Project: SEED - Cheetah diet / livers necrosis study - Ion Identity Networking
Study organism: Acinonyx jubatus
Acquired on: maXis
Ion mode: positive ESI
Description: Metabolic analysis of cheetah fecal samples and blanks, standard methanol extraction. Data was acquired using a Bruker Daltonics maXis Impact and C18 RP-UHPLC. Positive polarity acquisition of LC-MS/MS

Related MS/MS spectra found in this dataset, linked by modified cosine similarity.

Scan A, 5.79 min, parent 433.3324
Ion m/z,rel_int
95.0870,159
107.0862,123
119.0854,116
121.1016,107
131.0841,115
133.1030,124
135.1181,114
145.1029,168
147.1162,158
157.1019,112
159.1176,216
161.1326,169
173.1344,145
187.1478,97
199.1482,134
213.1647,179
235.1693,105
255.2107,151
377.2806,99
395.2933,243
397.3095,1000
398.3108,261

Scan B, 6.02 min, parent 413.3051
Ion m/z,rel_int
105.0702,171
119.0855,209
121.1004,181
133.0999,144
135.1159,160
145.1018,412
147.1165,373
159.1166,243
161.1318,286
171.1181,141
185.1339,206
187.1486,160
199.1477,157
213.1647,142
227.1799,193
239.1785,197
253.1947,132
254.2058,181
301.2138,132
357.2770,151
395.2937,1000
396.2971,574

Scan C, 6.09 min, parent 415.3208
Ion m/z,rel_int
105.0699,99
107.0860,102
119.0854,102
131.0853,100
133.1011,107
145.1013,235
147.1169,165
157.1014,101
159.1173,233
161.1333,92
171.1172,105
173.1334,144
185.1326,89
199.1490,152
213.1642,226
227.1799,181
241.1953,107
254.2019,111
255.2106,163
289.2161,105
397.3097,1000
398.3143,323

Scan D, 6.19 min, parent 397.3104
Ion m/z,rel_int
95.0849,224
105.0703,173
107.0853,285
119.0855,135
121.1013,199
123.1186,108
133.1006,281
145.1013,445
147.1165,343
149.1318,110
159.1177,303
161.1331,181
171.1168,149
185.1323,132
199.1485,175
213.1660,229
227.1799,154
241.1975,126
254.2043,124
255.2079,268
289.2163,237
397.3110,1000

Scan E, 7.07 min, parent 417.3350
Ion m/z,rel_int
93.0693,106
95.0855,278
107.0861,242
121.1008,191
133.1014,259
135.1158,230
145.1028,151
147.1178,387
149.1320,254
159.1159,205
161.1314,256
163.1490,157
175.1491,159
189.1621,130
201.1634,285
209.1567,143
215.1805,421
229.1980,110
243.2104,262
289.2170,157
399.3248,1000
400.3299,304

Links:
C to A: +18.0116, +H2O
C to E: +2.0142, +H2
B to C: +2.0157, +H2
D to C: +18.0104, +H2O

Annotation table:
A: Main product ions: 397.3095 C27H41O2+, 213.1647 C16H21+, 161.1326 C12H17+, 159.1176 C12H15+. Level 2: trihydroxycholestanoic acid | C27H46O5 | [M+H-H2O]+ | CC(CCCC(C)C1CCC2C3C(O)CC4CC(O)CCC4(C)C3CC(O)C12C)C(=O)O
C: The ion is C27H43O3+. Likely class: Steroids and steroid derivatives.
E: The ion is C27H45O3+.
B: Main product ions: 395.2937 C27H39O2+, 161.1318 C12H17+, 159.1166 C12H15+, 147.1165 C11H15+, 145.1018 C11H13+, 119.0855 C9H11+. The ion is C27H41O3+. Estimated probability 0.99.
D: The ion is C27H41O2+.
